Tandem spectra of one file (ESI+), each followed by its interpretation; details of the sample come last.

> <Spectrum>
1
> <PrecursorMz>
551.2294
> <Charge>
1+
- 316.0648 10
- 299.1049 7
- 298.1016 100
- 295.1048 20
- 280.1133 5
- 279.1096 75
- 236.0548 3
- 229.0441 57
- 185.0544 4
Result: Not annotated. Retention time: 3.2 min.

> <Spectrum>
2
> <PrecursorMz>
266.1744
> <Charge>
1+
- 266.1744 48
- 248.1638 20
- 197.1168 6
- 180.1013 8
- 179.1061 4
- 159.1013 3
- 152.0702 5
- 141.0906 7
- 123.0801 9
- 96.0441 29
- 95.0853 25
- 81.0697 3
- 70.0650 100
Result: Ion formula C15H24NO3+; adduct and structure open. Class: Organooxygen compounds. (p = 0.99). Retention time: 3.2 min.
Assigned peaks: 70.0650 C4H8N+; 95.0853 C7H11+; 96.0441 C5H6NO+; 123.0801 C8H11O+; 141.0906 C8H13O2+; 152.0702 C8H10NO2+; 179.1061 C11H15O2+ loss of C4H9NO; 180.1013 C10H14NO2+ loss of C5H10O; 197.1168 C11H17O3+ loss of C4H7N; 248.1638 C15H22NO2+ loss of H2O; 266.1744 C15H24NO3+ precursor
Structure candidates, most likely first: CC(C(=O)CCCCC(O)C(C)O)C(=O)N1C=CCC1 as [M+H-H2O]+ 0.30; CC(=O)CCCCCC(=O)C(C)C(=O)N1C=CCC1 as [M+H]+ (in silico) 0.07; CC(C(=O)CCCCC1OC1C)C(=O)N1C=CCC1 as [M+H]+ (in silico) 0.03; not listed 0.60

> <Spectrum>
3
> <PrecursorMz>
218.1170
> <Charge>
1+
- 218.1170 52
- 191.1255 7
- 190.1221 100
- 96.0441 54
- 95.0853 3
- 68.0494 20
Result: Ion formula C13H16NO2+; adduct and structure open. (p = 1.00). Retention time: 3.2 min.
Assigned peaks: 68.0494 C4H6N+; 96.0441 C5H6NO+; 190.1221 C12H16NO+ loss of CO; 218.1170 C13H16NO2+ precursor

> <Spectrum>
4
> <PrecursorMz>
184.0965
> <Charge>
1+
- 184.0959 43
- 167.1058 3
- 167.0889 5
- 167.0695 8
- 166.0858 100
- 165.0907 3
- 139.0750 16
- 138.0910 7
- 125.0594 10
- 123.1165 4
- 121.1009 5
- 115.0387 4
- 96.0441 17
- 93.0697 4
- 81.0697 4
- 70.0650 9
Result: Ion formula C9H14NO3+; adduct and structure open. (p = 1.00). Retention time: 3.2 min.
Assigned peaks: 70.0650 C4H8N+; 81.0697 C6H9+; 93.0697 C7H9+ loss of C2H5NO3; 96.0441 C5H6NO+ loss of C4H8O2; 115.0387 C5H7O3+ loss of C4H7N; 125.0594 C7H9O2+ loss of C2H5NO; 138.0910 C8H12NO+ loss of CH2O2; 139.0750 C8H11O2+ loss of CH3NO; 166.0858 C9H12NO2+ loss of H2O; 167.0695 C9H11O3+ loss of NH3; 184.0959 C9H14NO3+ precursor

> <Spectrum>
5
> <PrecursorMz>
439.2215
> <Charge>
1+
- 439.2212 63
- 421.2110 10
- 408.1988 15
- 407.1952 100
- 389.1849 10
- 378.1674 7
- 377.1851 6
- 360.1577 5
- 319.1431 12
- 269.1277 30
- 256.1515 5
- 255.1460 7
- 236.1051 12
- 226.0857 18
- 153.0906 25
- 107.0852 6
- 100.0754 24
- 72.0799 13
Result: Likely formula C25H30N2O5 ([M+H]+, ion C25H31N2O5+). (p = 0.90). Retention time: 3.2 min.
Assigned peaks: 72.0799 C4H10N+; 100.0754 C5H10NO+; 107.0852 C8H11+; 153.0906 C9H13O2+; 226.0857 C14H12NO2+; 269.1277 C16H17N2O2+; 319.1431 C20H19N2O2+; 360.1577 C23H22NO3+ loss of C2H9NO2; 377.1851 C23H25N2O3+ loss of C2H6O2; 389.1849 C24H25N2O3+ loss of CH6O2; 407.1952 C24H27N2O4+ loss of CH4O; 421.2110 C25H29N2O4+ loss of H2O; 439.2212 C25H31N2O5+ precursor

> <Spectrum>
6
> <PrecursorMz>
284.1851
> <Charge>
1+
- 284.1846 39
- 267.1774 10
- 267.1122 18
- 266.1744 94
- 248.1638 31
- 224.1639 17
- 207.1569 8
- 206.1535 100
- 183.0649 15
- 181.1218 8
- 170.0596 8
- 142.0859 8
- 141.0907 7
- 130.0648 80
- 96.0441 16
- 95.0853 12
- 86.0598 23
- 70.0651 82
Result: Ion formula C15H26NO4+; adduct and structure open. (p = 1.00). Retention time: 3.3 min.
Assigned peaks: 70.0651 C4H8N+; 86.0598 C4H8NO+; 95.0853 C7H11+; 96.0441 C5H6NO+; 130.0648 C9H8N+; 141.0907 C8H13O2+; 142.0859 C7H12NO2+; 181.1218 C11H17O2+; 183.0649 C9H11O4+; 206.1535 C13H20NO+ loss of C2H6O3; 224.1639 C13H22NO2+ loss of C2H4O2; 248.1638 C15H22NO2+ loss of 2 H2O; 266.1744 C15H24NO3+ loss of H2O; 284.1846 C15H26NO4+ precursor

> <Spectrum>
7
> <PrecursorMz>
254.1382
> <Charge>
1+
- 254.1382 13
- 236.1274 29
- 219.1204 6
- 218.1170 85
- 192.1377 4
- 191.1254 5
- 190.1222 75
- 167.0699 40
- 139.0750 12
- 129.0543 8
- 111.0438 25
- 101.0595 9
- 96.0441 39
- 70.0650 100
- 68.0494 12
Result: Ion formula C13H20NO4+; adduct and structure open. (p = 1.00). Retention time: 3.3 min.
Assigned peaks: 68.0494 C4H6N+; 70.0650 C4H8N+; 96.0441 C5H6NO+; 101.0595 C5H9O2+; 111.0438 C6H7O2+; 129.0543 C6H9O3+; 139.0750 C8H11O2+; 167.0699 C9H11O3+ loss of C4H9NO; 190.1222 C12H16NO+ loss of CH2O2 + H2O; 218.1170 C13H16NO2+ loss of 2 H2O; 236.1274 C13H18NO3+ loss of H2O; 254.1382 C13H20NO4+ precursor

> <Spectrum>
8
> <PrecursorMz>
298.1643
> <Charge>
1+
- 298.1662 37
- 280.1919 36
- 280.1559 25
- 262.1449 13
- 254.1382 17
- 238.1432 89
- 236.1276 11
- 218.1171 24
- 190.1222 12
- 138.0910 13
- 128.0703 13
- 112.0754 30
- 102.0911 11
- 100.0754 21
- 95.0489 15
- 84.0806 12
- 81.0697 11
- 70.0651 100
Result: Ion formula C15H24NO5+; adduct and structure open. (p = 0.97). Retention time: 3.3 min.
Assigned peaks: 70.0651 C4H8N+; 81.0697 C6H9+; 84.0806 C5H10N+; 95.0489 C6H7O+; 100.0754 C5H10NO+; 102.0911 C5H12NO+; 112.0754 C6H10NO+; 128.0703 C6H10NO2+; 138.0910 C8H12NO+; 190.1222 C12H16NO+; 218.1171 C13H16NO2+ loss of C2H8O3; 236.1276 C13H18NO3+ loss of C2H6O2; 238.1432 C13H20NO3+ loss of C2H4O2; 254.1382 C13H20NO4+ loss of C2H4O; 298.1662 C15H24NO5+ precursor

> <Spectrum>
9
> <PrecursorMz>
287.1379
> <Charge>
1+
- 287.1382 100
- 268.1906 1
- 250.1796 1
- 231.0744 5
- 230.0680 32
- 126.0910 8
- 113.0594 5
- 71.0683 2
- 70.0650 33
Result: Ion formula C16H19N2O3+; adduct and structure open. (p = 0.98). Retention time: 3.3 min.
Assigned peaks: 70.0650 C4H8N+; 113.0594 C6H9O2+; 126.0910 C7H12NO+; 230.0680 C12H10N2O3+•; 287.1382 C16H19N2O3+ precursor

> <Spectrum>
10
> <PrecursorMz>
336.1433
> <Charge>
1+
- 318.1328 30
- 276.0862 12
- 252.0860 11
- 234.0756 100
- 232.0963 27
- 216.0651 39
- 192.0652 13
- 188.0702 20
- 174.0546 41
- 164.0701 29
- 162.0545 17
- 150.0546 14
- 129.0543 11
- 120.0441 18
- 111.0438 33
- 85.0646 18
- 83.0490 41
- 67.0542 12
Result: Ion formula C17H22NO6+; adduct and structure open. (p = 1.00). Retention time: 3.3 min.
Assigned peaks: 67.0542 C5H7+; 83.0490 C5H7O+; 85.0646 C5H9O+; 111.0438 C6H7O2+; 120.0441 C7H6NO+; 129.0543 C6H9O3+; 150.0546 C8H8NO2+; 162.0545 C9H8NO2+; 164.0701 C9H10NO2+; 174.0546 C10H8NO2+; 188.0702 C11H10NO2+; 192.0652 C10H10NO3+; 216.0651 C12H10NO3+; 232.0963 C13H14NO3+; 234.0756 C12H12NO4+; 252.0860 C12H14NO5+ loss of C5H8O; 276.0862 C14H14NO5+ loss of C3H8O; 318.1328 C17H20NO5+ loss of H2O

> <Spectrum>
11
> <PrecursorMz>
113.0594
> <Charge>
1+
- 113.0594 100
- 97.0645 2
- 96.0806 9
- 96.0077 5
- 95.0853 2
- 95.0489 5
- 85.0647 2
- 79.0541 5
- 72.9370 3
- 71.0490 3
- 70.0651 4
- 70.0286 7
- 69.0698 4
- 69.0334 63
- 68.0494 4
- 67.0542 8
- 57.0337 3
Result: Ion formula C6H9O2+; adduct and structure open. (p = 1.00). Retention time: 3.4 min.
Assigned peaks: 57.0337 C3H5O+ loss of C3H4O; 67.0542 C5H7+ loss of CH2O2; 69.0334 C4H5O+ loss of C2H4O; 69.0698 C5H9+ loss of CO2; 71.0490 C4H7O+ loss of C2H2O; 95.0489 C6H7O+ loss of H2O; 113.0594 C6H9O2+ precursor
Structure candidates for C6H10O3 [M+H-H2O]+, most likely first: (Hydroxyethyl)methacrylate, C=C(C)C(=O)OCCO 0.39; not listed 0.61

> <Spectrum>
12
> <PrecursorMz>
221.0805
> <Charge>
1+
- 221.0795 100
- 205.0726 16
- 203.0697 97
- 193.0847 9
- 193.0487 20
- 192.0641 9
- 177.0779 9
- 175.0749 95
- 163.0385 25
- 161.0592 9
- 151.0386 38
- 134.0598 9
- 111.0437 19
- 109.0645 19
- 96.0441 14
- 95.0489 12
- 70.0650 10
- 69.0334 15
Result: Precursor ion composition C12H13O4+; no structure assigned. Retention time: 3.4 min.
Assigned peaks: 69.0334 C4H5O+; 95.0489 C6H7O+; 109.0645 C7H9O+; 111.0437 C6H7O2+; 151.0386 C8H7O3+ loss of C4H6O; 161.0592 C10H9O2+ loss of C2H4O2; 163.0385 C9H7O3+ loss of C3H6O; 175.0749 C11H11O2+ loss of CH2O2; 193.0487 C10H9O4+ loss of C2H4; 193.0847 C11H13O3+ loss of CO; 203.0697 C12H11O3+ loss of H2O; 221.0795 C12H13O4+ precursor

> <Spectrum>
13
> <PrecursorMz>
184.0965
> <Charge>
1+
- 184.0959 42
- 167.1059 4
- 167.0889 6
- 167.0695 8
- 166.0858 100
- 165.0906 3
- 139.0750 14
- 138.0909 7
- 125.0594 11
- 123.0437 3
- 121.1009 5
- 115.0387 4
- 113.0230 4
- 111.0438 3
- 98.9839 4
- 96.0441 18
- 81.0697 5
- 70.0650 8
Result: Likely formula C9H13NO3 ([M+H]+, ion C9H14NO3+). (p = 0.79). Retention time: 3.4 min.
Assigned peaks: 70.0650 C4H8N+; 81.0697 C6H9+; 96.0441 C5H6NO+ loss of C4H8O2; 115.0387 C5H7O3+ loss of C4H7N; 125.0594 C7H9O2+ loss of C2H5NO; 138.0909 C8H12NO+ loss of CH2O2; 139.0750 C8H11O2+ loss of CH3NO; 166.0858 C9H12NO2+ loss of H2O; 167.0695 C9H11O3+ loss of NH3; 184.0959 C9H14NO3+ precursor
Structure candidates for C9H13NO3 [M+H]+, most likely first: 3-Aipta, CC(=O)C1=C(O)C(C(C)C)NC1=O 0.16; not listed 0.84

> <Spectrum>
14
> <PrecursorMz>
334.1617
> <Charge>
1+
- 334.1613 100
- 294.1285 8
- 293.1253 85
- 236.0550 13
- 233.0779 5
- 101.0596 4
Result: Unassigned. Retention time: 3.5 min.

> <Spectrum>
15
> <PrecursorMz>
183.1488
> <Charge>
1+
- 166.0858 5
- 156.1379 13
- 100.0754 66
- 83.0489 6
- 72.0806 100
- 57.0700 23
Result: Ion formula C10H19N2O+; adduct and structure open. (p = 1.00). Retention time: 3.6 min.
Assigned peaks: 57.0700 C4H9+; 72.0806 C4H10N+; 83.0489 C5H7O+; 100.0754 C5H10NO+ loss of C5H9N; 156.1379 C9H18NO+ loss of HCN

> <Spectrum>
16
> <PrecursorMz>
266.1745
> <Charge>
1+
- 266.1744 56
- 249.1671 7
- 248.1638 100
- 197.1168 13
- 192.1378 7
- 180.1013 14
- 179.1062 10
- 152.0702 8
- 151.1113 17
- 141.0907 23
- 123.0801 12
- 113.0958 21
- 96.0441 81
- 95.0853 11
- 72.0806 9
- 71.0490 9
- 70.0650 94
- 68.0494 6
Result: Ion formula C15H24NO3+; adduct and structure open. (p = 0.99). Retention time: 3.6 min.
Assigned peaks: 68.0494 C4H6N+; 70.0650 C4H8N+; 71.0490 C4H7O+; 72.0806 C4H10N+; 95.0853 C7H11+; 96.0441 C5H6NO+; 113.0958 C7H13O+; 123.0801 C8H11O+; 141.0907 C8H13O2+; 151.1113 C10H15O+; 152.0702 C8H10NO2+; 179.1062 C11H15O2+ loss of C4H9NO; 180.1013 C10H14NO2+ loss of C5H10O; 192.1378 C12H18NO+ loss of C3H6O2; 197.1168 C11H17O3+ loss of C4H7N; 248.1638 C15H22NO2+ loss of H2O; 266.1744 C15H24NO3+ precursor

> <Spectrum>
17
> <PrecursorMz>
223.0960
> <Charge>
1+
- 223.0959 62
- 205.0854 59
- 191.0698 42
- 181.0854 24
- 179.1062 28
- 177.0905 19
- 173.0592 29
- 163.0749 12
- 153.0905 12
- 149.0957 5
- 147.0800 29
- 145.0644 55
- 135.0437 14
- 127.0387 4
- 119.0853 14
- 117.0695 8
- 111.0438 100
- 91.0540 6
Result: Ion formula C12H15O4+; adduct and structure open. (p = 1.00). Retention time: 3.7 min.
Assigned peaks: 91.0540 C7H7+; 111.0438 C6H7O2+; 117.0695 C9H9+; 119.0853 C9H11+; 127.0387 C6H7O3+ loss of C6H8O; 135.0437 C8H7O2+ loss of C4H8O2; 145.0644 C10H9O+ loss of C2H6O3; 147.0800 C10H11O+ loss of C2H4O3; 149.0957 C10H13O+ loss of C2H2O3; 153.0905 C9H13O2+ loss of C3H2O2; 163.0749 C10H11O2+ loss of C2H4O2; 173.0592 C11H9O2+ loss of CH6O2; 177.0905 C11H13O2+ loss of CH2O2; 179.1062 C11H15O2+ loss of CO2; 181.0854 C10H13O3+ loss of C2H2O; 191.0698 C11H11O3+ loss of CH4O; 205.0854 C12H13O3+ loss of H2O; 223.0959 C12H15O4+ precursor

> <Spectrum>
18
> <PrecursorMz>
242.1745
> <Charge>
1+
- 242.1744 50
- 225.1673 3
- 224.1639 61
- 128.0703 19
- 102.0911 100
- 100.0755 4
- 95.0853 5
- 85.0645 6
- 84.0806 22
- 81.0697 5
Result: Likely formula C13H23NO3 ([M+H]+, ion C13H24NO3+). (p = 0.98). Retention time: 3.7 min.
Assigned peaks: 81.0697 C6H9+; 84.0806 C5H10N+; 85.0645 C5H9O+; 95.0853 C7H11+; 102.0911 C5H12NO+; 128.0703 C6H10NO2+; 224.1639 C13H22NO2+ loss of H2O; 242.1744 C13H24NO3+ precursor

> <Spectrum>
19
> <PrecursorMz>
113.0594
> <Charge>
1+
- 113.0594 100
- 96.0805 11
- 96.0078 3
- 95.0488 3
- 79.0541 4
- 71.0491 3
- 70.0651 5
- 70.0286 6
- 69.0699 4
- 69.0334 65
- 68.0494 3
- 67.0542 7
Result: Ion formula C6H9O2+; adduct and structure open. (p = 1.00). Retention time: 3.7 min.
Assigned peaks: 67.0542 C5H7+ loss of CH2O2; 69.0334 C4H5O+ loss of C2H4O; 69.0699 C5H9+ loss of CO2; 71.0491 C4H7O+ loss of C2H2O; 95.0488 C6H7O+ loss of H2O; 113.0594 C6H9O2+ precursor
Structure candidates for C6H10O3 [M+H-H2O]+, most likely first: (Hydroxyethyl)methacrylate, C=C(C)C(=O)OCCO 0.39; not listed 0.61

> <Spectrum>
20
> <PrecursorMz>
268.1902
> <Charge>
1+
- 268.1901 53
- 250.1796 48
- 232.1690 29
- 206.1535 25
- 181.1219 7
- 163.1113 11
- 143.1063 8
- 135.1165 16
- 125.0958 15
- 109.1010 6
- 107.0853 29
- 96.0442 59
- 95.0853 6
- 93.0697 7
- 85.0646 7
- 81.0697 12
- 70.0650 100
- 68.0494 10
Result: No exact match. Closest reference: *N1C=CCC1 with * = one 11:1;O3 acyl chain ([M+H]+ 284.1856), shifted by -15.9949 (-O). (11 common, 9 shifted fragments) So [M+H]+ of C15H25NO3. Treat the relationship as a lead only. Retention time: 3.7 min.
Assigned peaks: 68.0494 C4H6N+; 70.0650 C4H8N+; 81.0697 C6H9+; 93.0697 C7H9+; 95.0853 C7H11+; 96.0442 C5H6NO+; 107.0853 C8H11+; 125.0958 C8H13O+; 143.1063 C8H15O2+; 163.1113 C11H15O+; 181.1219 C11H17O2+ loss of C4H9NO; 206.1535 C13H20NO+ loss of C2H6O2; 232.1690 C15H22NO+ loss of 2 H2O; 250.1796 C15H24NO2+ loss of H2O; 268.1901 C15H26NO3+ precursor

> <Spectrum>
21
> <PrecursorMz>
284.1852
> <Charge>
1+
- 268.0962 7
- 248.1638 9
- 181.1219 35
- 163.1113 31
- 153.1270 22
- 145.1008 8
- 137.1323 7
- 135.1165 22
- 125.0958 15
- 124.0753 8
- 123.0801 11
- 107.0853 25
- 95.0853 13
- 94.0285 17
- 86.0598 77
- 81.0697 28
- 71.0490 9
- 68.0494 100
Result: Ion formula C15H26NO4+; adduct and structure open. (p = 1.00). Retention time: 3.7 min.
Assigned peaks: 68.0494 C4H6N+; 71.0490 C4H7O+; 81.0697 C6H9+; 86.0598 C4H8NO+; 94.0285 C5H4NO+; 95.0853 C7H11+; 107.0853 C8H11+; 123.0801 C8H11O+; 124.0753 C7H10NO+; 125.0958 C8H13O+; 135.1165 C10H15+; 137.1323 C10H17+; 145.1008 C11H13+; 153.1270 C10H17O+; 163.1113 C11H15O+; 181.1219 C11H17O2+; 248.1638 C15H22NO2+ loss of 2 H2O

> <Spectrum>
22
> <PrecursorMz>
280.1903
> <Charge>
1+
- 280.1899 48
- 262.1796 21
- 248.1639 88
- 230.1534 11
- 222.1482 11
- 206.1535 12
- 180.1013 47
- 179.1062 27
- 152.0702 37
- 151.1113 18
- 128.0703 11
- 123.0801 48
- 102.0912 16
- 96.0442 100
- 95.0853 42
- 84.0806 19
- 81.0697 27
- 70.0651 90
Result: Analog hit: *N1C=CCC1 with * = one 11:1;O3 acyl chain | [M+H-H2O]+ | delta +14.0157 | +CH2. (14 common, 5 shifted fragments) That gives C16H26NO3+. The scaffold is a hypothesis. Retention time: 3.7 min.
Assigned peaks: 70.0651 C4H8N+; 81.0697 C6H9+; 84.0806 C5H10N+; 95.0853 C7H11+; 96.0442 C5H6NO+; 123.0801 C8H11O+; 151.1113 C10H15O+; 152.0702 C8H10NO2+; 179.1062 C11H15O2+; 180.1013 C10H14NO2+; 222.1482 C13H20NO2+ loss of C3H6O; 230.1534 C15H20NO+ loss of CH6O2; 248.1639 C15H22NO2+ loss of CH4O; 262.1796 C16H24NO2+ loss of H2O; 280.1899 C16H26NO3+ precursor

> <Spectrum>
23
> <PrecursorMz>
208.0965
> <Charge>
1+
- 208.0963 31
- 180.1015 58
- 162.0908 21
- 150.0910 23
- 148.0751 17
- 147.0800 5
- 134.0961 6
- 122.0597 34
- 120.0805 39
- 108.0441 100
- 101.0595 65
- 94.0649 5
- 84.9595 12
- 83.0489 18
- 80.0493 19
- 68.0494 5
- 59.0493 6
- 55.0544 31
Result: Ion formula C11H14NO3+; adduct and structure open. (p = 0.99). Retention time: 3.7 min.
Assigned peaks: 55.0544 C4H7+; 59.0493 C3H7O+; 68.0494 C4H6N+; 80.0493 C5H6N+; 83.0489 C5H7O+; 94.0649 C6H8N+; 101.0595 C5H9O2+; 108.0441 C6H6NO+; 120.0805 C8H10N+ loss of C3H4O3; 122.0597 C7H8NO+ loss of C4H6O2; 134.0961 C9H12N+ loss of C2H2O3; 147.0800 C10H11O+ loss of CH3NO2; 148.0751 C9H10NO+ loss of C2H4O2; 150.0910 C9H12NO+ loss of C2H2O2; 162.0908 C10H12NO+ loss of CH2O2; 180.1015 C10H14NO2+ loss of CO; 208.0963 C11H14NO3+ precursor

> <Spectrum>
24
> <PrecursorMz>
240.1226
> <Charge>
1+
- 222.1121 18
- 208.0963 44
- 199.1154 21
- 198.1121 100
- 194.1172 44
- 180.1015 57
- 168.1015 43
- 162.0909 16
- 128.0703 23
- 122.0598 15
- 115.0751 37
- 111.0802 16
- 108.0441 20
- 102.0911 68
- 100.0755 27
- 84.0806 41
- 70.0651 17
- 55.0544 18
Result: Likely formula C12H17NO4 ([M+H]+, ion C12H18NO4+). (p = 0.91). Retention time: 3.7 min.
Assigned peaks: 55.0544 C4H7+; 70.0651 C4H8N+; 84.0806 C5H10N+; 100.0755 C5H10NO+; 102.0911 C5H12NO+; 108.0441 C6H6NO+; 111.0802 C7H11O+; 115.0751 C6H11O2+; 122.0598 C7H8NO+; 128.0703 C6H10NO2+; 162.0909 C10H12NO+ loss of C2H6O3; 168.1015 C9H14NO2+ loss of C3H4O2; 180.1015 C10H14NO2+ loss of C2H4O2; 194.1172 C11H16NO2+ loss of CH2O2; 198.1121 C10H16NO3+ loss of C2H2O; 208.0963 C11H14NO3+ loss of CH4O; 222.1121 C12H16NO3+ loss of H2O

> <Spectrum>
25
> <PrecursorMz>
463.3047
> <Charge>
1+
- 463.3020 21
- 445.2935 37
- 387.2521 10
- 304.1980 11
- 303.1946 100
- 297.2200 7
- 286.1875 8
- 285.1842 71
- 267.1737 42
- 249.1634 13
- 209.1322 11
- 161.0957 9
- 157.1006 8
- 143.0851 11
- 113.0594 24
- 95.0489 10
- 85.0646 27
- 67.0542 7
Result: Likely formula C27H42O6 ([M+H]+, ion C27H43O6+). Class: Steroids and steroid derivatives. (p = 0.91). Retention time: 3.8 min.
Assigned peaks: 67.0542 C5H7+; 85.0646 C5H9O+; 95.0489 C6H7O+; 113.0594 C6H9O2+; 143.0851 C11H11+; 157.1006 C12H13+; 161.0957 C11H13O+; 209.1322 C16H17+; 249.1634 C19H21+; 285.1842 C19H25O2+; 297.2200 C21H29O+; 303.1946 C19H27O3+; 387.2521 C24H35O4+ loss of C3H8O2; 445.2935 C27H41O5+ loss of H2O; 463.3020 C27H43O6+ precursor

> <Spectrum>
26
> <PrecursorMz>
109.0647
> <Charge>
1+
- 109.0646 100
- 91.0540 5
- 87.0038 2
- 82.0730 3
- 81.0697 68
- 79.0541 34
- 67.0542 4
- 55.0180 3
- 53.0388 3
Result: Ion formula C7H9O+; adduct and structure open. (p = 1.00). Retention time: 3.8 min.
Assigned peaks: 53.0388 C4H5+ loss of C3H4O; 55.0180 C3H3O+ loss of C4H6; 67.0542 C5H7+ loss of C2H2O; 79.0541 C6H7+ loss of CH2O; 81.0697 C6H9+ loss of CO; 91.0540 C7H7+ loss of H2O; 109.0646 C7H9O+ precursor

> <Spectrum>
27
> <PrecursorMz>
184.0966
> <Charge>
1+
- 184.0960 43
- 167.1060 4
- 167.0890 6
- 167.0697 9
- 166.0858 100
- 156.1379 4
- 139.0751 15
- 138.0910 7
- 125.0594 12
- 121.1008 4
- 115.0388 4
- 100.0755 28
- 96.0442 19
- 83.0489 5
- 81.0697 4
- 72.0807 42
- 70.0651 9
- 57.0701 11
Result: Likely formula C9H13NO3 ([M+H]+, ion C9H14NO3+). (p = 0.77). Retention time: 3.8 min.
Assigned peaks: 57.0701 C4H9+; 70.0651 C4H8N+; 72.0807 C4H10N+; 83.0489 C5H7O+; 96.0442 C5H6NO+ loss of C4H8O2; 100.0755 C5H10NO+ loss of C4H4O2; 115.0388 C5H7O3+ loss of C4H7N; 125.0594 C7H9O2+ loss of C2H5NO; 138.0910 C8H12NO+ loss of CH2O2; 139.0751 C8H11O2+ loss of CH3NO; 166.0858 C9H12NO2+ loss of H2O; 167.0697 C9H11O3+ loss of NH3; 184.0960 C9H14NO3+ precursor
Structure candidates for C9H13NO3 [M+H]+, most likely first: 3-Aipta, CC(=O)C1=C(O)C(C(C)C)NC1=O 0.16; not listed 0.84

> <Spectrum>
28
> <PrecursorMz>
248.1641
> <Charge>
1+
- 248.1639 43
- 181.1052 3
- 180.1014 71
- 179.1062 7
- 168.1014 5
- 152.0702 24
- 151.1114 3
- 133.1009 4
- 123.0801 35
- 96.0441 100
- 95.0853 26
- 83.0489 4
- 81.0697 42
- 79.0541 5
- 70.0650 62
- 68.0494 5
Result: Ion formula C15H22NO2+; adduct and structure open. (p = 1.00). Retention time: 3.8 min.
Assigned peaks: 68.0494 C4H6N+; 70.0650 C4H8N+; 79.0541 C6H7+; 81.0697 C6H9+; 83.0489 C5H7O+; 95.0853 C7H11+; 96.0441 C5H6NO+; 123.0801 C8H11O+; 152.0702 C8H10NO2+ loss of C7H12; 168.1014 C9H14NO2+ loss of C6H8; 179.1062 C11H15O2+ loss of C4H7N; 180.1014 C10H14NO2+ loss of C5H8; 248.1639 C15H22NO2+ precursor

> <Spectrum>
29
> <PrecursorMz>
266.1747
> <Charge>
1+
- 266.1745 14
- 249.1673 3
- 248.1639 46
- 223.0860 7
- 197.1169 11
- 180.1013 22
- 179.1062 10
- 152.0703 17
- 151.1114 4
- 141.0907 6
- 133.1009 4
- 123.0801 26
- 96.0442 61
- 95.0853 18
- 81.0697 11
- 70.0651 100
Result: Ion formula C15H24NO3+; adduct and structure open. (p = 0.99). Retention time: 3.8 min.
Assigned peaks: 70.0651 C4H8N+; 81.0697 C6H9+; 95.0853 C7H11+; 96.0442 C5H6NO+; 123.0801 C8H11O+; 141.0907 C8H13O2+; 152.0703 C8H10NO2+; 179.1062 C11H15O2+ loss of C4H9NO; 180.1013 C10H14NO2+ loss of C5H10O; 197.1169 C11H17O3+ loss of C4H7N; 248.1639 C15H22NO2+ loss of H2O; 266.1745 C15H24NO3+ precursor

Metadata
Source given for the study: Alternaria
Instrument: Q Exactive
Preparation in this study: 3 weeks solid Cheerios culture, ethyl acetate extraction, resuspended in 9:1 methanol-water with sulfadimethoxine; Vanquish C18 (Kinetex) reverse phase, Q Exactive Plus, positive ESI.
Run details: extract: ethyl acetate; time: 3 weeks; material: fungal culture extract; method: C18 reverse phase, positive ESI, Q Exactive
Data set: Chemical and Genetic Fungal Diversity
